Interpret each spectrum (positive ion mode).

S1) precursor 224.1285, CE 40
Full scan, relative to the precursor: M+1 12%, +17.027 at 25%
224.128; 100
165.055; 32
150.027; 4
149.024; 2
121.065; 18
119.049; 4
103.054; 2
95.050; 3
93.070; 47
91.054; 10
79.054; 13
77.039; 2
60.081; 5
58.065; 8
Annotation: The ion is C12H18NO3+. Observed at 816 s.
Annotated peaks: m/z 58.065 C3H8N+; m/z 60.081 C3H10N+; m/z 77.039 C6H5+; m/z 79.054 C6H7+; m/z 91.054 C7H7+; m/z 93.070 C7H9+; m/z 95.050 C6H7O+; m/z 103.054 C8H7+; m/z 119.049 C8H7O+; m/z 121.065 C8H9O+; m/z 165.055 C9H9O3+; m/z 224.128 precursor
Ranked candidates for C12H18NO3 [M]+: 10% tyrosine betaine, C[N+](C)(C)C(Cc1ccc(O)cc1)C(=O)O; 5% C[N+](C)(C)CC(OC(=O)O)c1ccccc1 (in silico); 85% something else

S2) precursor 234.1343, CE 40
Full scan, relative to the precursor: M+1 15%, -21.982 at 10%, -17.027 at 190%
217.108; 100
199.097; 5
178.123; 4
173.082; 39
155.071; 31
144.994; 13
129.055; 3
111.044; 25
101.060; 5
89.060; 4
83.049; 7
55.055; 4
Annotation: The ion is C10H20NO5+. Observed at 822 s.
Annotated peaks: m/z 83.049 C5H7O+; m/z 89.060 C4H9O2+; m/z 101.060 C5H9O2+; m/z 111.044 C6H7O2+; m/z 155.071 C8H11O3+; m/z 173.082 C8H13O4+; m/z 199.097 C10H15O4+; m/z 217.108 C10H17O5+

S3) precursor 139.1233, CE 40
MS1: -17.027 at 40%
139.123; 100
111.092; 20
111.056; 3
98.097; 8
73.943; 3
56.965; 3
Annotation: The ion is C8H15N2+. Observed at 818 s.
Annotated peaks: m/z 98.097 C6H12N+; m/z 111.092 C6H11N2+; m/z 139.123 precursor

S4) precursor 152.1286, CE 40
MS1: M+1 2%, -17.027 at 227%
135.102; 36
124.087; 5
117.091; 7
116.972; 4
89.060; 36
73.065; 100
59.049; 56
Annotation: Likely formula C6H14O3 ([M+NH4]+, ion C6H18NO3+). Likely class: Organooxygen compounds. Observed at 808 s.
Annotated peaks: m/z 59.049 C3H7O+; m/z 73.065 C4H9O+; m/z 89.060 C4H9O2+; m/z 117.091 C6H13O2+; m/z 135.102 C6H15O3+
Ranked candidates for C6H14O3 [M+NH4]+: 60% 2-(2-Ethoxyethoxy)ethanol, CCOCCOCCO; 40% something else

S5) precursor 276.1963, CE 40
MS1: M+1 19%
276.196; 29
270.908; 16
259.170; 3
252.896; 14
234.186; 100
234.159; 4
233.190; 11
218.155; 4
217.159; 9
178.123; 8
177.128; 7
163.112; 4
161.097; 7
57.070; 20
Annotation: The ion is C17H26NO2+. Observed at 818 s.
Annotated peaks: m/z 57.070 C4H9+; m/z 161.097 C11H13O+; m/z 177.128 C12H17O+; m/z 178.123 C11H16NO+; m/z 217.159 C15H21O+; m/z 233.190 C16H25O+; m/z 234.186 C15H24NO+; m/z 276.196 precursor
Ranked candidates for C17H25NO2 [M+H]+: 10% CC(C)(C)c1cc(C2CC(=O)N2)cc(C(C)(C)C)c1O (in silico); 3% 3-(3,5-ditert-butyl-2-hydroxyphenyl)prop-2-enamide, CC(C)(C)c1cc(C=CC(N)=O)c(O)c(C(C)(C)C)c1; 87% something else

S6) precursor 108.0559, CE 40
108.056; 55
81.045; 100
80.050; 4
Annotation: Likely formula C5H5N3 ([M+H]+, ion C5H6N3+). Observed at 813 s.
Annotated peaks: m/z 81.045 C4H5N2+; m/z 108.056 precursor

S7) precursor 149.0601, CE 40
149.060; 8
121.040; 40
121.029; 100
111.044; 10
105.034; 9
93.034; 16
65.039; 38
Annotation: The ion is C9H9O2+. Observed at 817 s.
Annotated peaks: m/z 65.039 C5H5+; m/z 93.034 C6H5O+; m/z 105.034 C7H5O+; m/z 111.044 C6H7O2+; m/z 121.029 C7H5O2+; m/z 149.060 precursor
Ranked candidates for C9H10O3 [M+H-H2O]+: 20% Ethyl salicylate, CCOC(=O)c1ccccc1O; 3% 2-Ethoxybenzoic acid, CCOc1ccccc1C(=O)O; 77% something else

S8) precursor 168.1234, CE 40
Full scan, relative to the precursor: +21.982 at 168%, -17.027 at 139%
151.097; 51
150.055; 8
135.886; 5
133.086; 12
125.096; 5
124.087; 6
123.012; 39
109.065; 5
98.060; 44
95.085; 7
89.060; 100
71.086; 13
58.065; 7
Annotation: The ion is C6H18NO4+. Likely class: Organooxygen compounds. Observed at 815 s.
Annotated peaks: m/z 71.086 C5H11+; m/z 89.060 C4H9O2+; m/z 133.086 C6H13O3+; m/z 151.097 C6H15O4+

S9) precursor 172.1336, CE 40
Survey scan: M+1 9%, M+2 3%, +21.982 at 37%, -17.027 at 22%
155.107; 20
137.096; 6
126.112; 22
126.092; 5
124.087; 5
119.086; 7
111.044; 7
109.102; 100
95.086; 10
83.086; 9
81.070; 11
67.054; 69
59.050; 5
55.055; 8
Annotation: The ion is C9H18NO2+. Observed at 822 s.
Annotated peaks: m/z 55.055 C4H7+; m/z 59.050 C3H7O+; m/z 67.054 C5H7+; m/z 81.070 C6H9+; m/z 83.086 C6H11+; m/z 95.086 C7H11+; m/z 109.102 C8H13+; m/z 119.086 C9H11+; m/z 137.096 C9H13O+; m/z 155.107 C9H15O2+

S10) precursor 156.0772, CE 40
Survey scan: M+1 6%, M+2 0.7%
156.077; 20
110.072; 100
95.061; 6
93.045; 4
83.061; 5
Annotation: histidine, C6H9N3O2, [M+H]+, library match (level 2). SMILES NC(Cc1cnc[nH]1)C(=O)O. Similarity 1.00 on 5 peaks. Observed at 821 s.
Annotated peaks: m/z 83.061 C4H7N2+; m/z 93.045 C5H5N2+; m/z 95.061 C5H7N2+; m/z 110.072 C5H8N3+ histidine immonium; m/z 156.077 precursor

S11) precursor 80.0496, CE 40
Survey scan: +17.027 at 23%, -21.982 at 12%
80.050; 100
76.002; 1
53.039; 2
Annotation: The ion is C5H6N+. May be an in-source fragment. Observed at 816 s.
Annotated peaks: m/z 53.039 C4H5+; m/z 80.050 precursor

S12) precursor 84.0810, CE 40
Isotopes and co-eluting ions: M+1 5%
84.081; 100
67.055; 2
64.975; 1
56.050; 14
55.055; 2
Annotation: The ion is C5H10N+. Observed at 814 s.
Annotated peaks: m/z 55.055 C4H7+; m/z 56.050 C3H6N+; m/z 67.055 C5H7+; m/z 84.081 precursor
Ranked candidates: 8% Prolinol, OCC1CCCN1 as [M+H-H2O]+; 8% piperidin-3-ol, OC1CCCNC1 as [M+H-H2O]+; 5% Tetrahydropyridine, C1=CNCCC1 as [M+H]+; 79% something else

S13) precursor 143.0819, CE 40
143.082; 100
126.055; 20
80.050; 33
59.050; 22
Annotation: The ion is C6H11N2O2+. Observed at 812 s.
Annotated peaks: m/z 59.050 C3H7O+; m/z 80.050 C5H6N+; m/z 126.055 C6H8NO2+; m/z 143.082 precursor

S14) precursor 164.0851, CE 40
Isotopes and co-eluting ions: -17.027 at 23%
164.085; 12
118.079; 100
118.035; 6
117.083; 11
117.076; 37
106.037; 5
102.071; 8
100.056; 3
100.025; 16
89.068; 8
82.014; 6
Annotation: Not annotated. Observed at 821 s.

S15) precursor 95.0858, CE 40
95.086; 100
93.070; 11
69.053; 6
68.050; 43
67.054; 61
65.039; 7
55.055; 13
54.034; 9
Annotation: The ion is C7H11+. Observed at 814 s.
Annotated peaks: m/z 55.055 C4H7+; m/z 65.039 C5H5+; m/z 67.054 C5H7+; m/z 95.086 precursor

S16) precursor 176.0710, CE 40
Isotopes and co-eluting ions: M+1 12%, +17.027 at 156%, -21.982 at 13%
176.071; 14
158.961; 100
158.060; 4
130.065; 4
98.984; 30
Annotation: No annotation. Observed at 817 s.

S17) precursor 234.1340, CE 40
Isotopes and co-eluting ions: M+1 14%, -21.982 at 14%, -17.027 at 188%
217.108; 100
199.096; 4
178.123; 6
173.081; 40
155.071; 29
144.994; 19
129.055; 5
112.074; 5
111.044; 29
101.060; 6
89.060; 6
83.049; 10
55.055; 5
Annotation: The ion is C10H20NO5+. Observed at 811 s.
Annotated peaks: m/z 55.055 C4H7+; m/z 83.049 C5H7O+; m/z 89.060 C4H9O2+; m/z 101.060 C5H9O2+; m/z 111.044 C6H7O2+; m/z 129.055 C6H9O3+; m/z 155.071 C8H11O3+; m/z 173.081 C8H13O4+; m/z 217.108 C10H17O5+

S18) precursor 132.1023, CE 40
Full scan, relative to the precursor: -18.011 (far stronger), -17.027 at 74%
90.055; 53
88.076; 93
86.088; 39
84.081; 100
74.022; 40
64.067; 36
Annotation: The ion is C6H14NO2+. Observed at 815 s.
Annotated peaks: m/z 84.081 C5H10N+; m/z 88.076 C4H10NO+; m/z 90.055 C3H8NO2+

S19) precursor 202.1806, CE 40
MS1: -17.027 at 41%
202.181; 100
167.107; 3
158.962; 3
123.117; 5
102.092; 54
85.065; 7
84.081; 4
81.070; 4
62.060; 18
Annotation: C11H23NO2, seen as [M+H]+. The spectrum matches 4-Hydroxy-1-(2-hydroxyethyl)-2,2,6,6-tetramethylpiperidine, CC1(C)CC(O)CC(C)(C)N1CCO (MSI level 2). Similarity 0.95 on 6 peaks. Observed at 812 s.
Annotated peaks: m/z 62.060 C2H8NO+; m/z 81.070 C6H9+; m/z 84.081 C5H10N+ tetrahydropyridinium (piperidine type); m/z 85.065 C5H9O+; m/z 102.092 C5H12NO+; m/z 123.117 C9H15+; m/z 202.181 precursor

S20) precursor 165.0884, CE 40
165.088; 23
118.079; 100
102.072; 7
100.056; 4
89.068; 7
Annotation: Not annotated. Observed at 814 s.

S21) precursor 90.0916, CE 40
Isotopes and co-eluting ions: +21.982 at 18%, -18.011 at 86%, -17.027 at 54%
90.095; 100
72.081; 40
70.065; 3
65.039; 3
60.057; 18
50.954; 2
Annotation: Unassigned. Observed at 811 s.

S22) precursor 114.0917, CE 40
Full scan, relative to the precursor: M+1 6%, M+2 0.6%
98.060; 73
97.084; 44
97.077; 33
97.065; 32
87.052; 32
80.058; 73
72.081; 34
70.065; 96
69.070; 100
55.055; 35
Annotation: Likely formula C6H11NO ([M+H]+, ion C6H12NO+). Observed at 819 s.
Annotated peaks: m/z 55.055 C4H7+; m/z 69.070 C5H9+; m/z 70.065 C4H8N+; m/z 72.081 C4H10N+; m/z 97.065 C6H9O+; m/z 98.060 C5H8NO+
Ranked candidates for C6H11NO [M+H]+: 7% Caprolactam, OC1=NCCCCC1; 3% 5-iminohexan-2-one, CC(=N)CCC(C)=O; 90% something else

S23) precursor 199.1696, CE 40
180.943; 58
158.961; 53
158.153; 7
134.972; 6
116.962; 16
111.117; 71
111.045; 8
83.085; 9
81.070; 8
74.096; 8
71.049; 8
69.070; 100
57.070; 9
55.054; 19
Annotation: The ion is C12H23O2+. Observed at 816 s.
Annotated peaks: m/z 55.054 C4H7+; m/z 57.070 C4H9+; m/z 69.070 C5H9+; m/z 71.049 C4H7O+; m/z 81.070 C6H9+; m/z 83.085 C6H11+; m/z 111.117 C8H15+

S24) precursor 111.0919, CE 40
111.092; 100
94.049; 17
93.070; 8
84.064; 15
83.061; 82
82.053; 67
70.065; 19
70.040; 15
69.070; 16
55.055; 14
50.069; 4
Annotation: The ion is C6H11N2+. Observed at 810 s.
Annotated peaks: m/z 55.055 C4H7+; m/z 69.070 C5H9+; m/z 70.065 C4H8N+; m/z 83.061 C4H7N2+; m/z 111.092 precursor

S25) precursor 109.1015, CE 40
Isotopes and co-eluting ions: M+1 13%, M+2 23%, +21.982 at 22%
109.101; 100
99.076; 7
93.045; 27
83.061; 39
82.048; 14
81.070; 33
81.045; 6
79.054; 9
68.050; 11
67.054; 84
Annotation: The ion is C8H13+. Observed at 813 s.
Annotated peaks: m/z 67.054 C5H7+; m/z 79.054 C6H7+; m/z 81.070 C6H9+; m/z 109.101 precursor

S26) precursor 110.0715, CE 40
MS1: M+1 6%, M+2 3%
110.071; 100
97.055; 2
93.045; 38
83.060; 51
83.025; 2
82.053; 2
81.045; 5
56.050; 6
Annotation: The ion is C5H8N3+. Observed at 816 s.
Annotated peaks: m/z 56.050 C3H6N+; m/z 81.045 C4H5N2+; m/z 83.060 C4H7N2+; m/z 93.045 C5H5N2+; m/z 110.071 precursor

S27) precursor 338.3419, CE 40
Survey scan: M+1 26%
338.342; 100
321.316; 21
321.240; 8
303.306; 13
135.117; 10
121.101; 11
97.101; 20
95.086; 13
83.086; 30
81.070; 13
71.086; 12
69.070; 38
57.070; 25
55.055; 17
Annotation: Tentative: FA 22:1 amide (C22H43NO, [M+H]+). (fatty acid amide). Observed at 815 s.
Annotated peaks: m/z 55.055 C4H7+; m/z 57.070 C4H9+; m/z 69.070 C5H9+; m/z 71.086 C5H11+; m/z 81.070 C6H9+; m/z 83.086 C6H11+; m/z 95.086 C7H11+; m/z 97.101 C7H13+; m/z 121.101 C9H13+; m/z 135.117 C10H15+; m/z 303.306 C22H39+; m/z 321.316 C22H41O+; m/z 338.342 precursor

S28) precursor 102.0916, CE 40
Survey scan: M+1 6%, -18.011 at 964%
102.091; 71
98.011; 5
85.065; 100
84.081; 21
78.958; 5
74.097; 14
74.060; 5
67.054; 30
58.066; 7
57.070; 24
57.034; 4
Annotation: The ion is C5H12NO+. May be an in-source fragment. Observed at 816 s.
Annotated peaks: m/z 57.034 C3H5O+; m/z 57.070 C4H9+; m/z 58.066 C3H8N+; m/z 67.054 C5H7+; m/z 74.060 C3H8NO+; m/z 74.097 C4H12N+; m/z 84.081 C5H10N+; m/z 85.065 C5H9O+; m/z 102.091 precursor

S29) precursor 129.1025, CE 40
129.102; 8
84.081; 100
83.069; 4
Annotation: The ion is C6H13N2O+. Observed at 811 s.
Annotated peaks: m/z 84.081 C5H10N+; m/z 129.102 precursor
Ranked candidates for C6H12N2O [M+H]+: 8% 5-(dimethylamino)pyrrolidin-2-one, CN(C)C1CCC(=O)N1; 6% NC1CCCCNC1=O; 86% something else

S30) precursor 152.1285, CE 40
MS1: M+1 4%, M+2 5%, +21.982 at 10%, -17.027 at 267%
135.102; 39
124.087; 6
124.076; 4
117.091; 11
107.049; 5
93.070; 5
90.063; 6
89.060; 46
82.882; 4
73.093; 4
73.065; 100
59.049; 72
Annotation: Likely formula C6H14O3 ([M+NH4]+, ion C6H18NO3+). Likely class: Organooxygen compounds. Observed at 819 s.
Annotated peaks: m/z 59.049 C3H7O+; m/z 73.065 C4H9O+; m/z 89.060 C4H9O2+; m/z 117.091 C6H13O2+; m/z 135.102 C6H15O3+
Ranked candidates for C6H14O3 [M+NH4]+: 59% 2-(2-Ethoxyethoxy)ethanol, CCOCCOCCO; 41% something else

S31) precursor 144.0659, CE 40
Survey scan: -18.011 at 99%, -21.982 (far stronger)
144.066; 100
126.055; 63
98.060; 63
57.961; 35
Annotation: The ion is C6H10NO3+. Observed at 816 s.
Annotated peaks: m/z 98.060 C5H8NO+; m/z 126.055 C6H8NO2+; m/z 144.066 precursor
Ranked candidates for C6H9NO3 [M+H]+: 8% 5-hydroxy-4-(hydroxymethyl)-2,3-dihydro-1H-pyridin-6-one, O=C1NCCC(CO)=C1O; 3% 4-methyl-2-oxopyrrolidine-3-carboxylic acid, CC1CNC(=O)C1C(=O)O; 89% something else

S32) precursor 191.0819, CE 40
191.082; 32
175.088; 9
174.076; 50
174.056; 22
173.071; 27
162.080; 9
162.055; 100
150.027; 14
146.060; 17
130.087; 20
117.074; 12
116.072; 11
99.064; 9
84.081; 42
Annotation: The ion is C10H11N2O2+. Observed at 820 s.
Annotated peaks: m/z 146.060 C9H8NO+; m/z 162.055 C9H8NO2+; m/z 173.071 C10H9N2O+; m/z 174.056 C10H8NO2+; m/z 191.082 precursor

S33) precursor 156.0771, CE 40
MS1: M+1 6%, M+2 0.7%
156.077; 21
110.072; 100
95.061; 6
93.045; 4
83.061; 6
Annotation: Putatively histidine (C6H9N3O2, [M+H]+): O=C(O)C(N)Cc1cnc[nH]1. Belongs to Organic acids and derivatives > Carboxylic acids and derivatives. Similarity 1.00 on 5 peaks. Observed at 811 s.
Annotated peaks: m/z 83.061 C4H7N2+; m/z 93.045 C5H5N2+; m/z 95.061 C5H7N2+; m/z 110.072 C5H8N3+ histidine immonium; m/z 156.077 precursor

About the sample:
Acquired on: Thermo Q Exactive HF-X Orbitrap
Preparation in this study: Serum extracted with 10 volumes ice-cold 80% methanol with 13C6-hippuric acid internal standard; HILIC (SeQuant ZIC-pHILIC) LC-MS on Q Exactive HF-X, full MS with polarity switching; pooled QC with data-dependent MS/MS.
Method: positive ion data-dependent MS/MS
Run type: pooled QC
This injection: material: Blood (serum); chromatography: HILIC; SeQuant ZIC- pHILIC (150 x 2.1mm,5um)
Title: Aromatic Microbial Metabolite Hippuric Acid Potentiates Pro-Inflammatory Responses in Macrophages through TLR-MyD88 Signaling and Lipid Remodeling - Non-targeted metabolomics of C57BL/6 mice infected with Escherichia coli
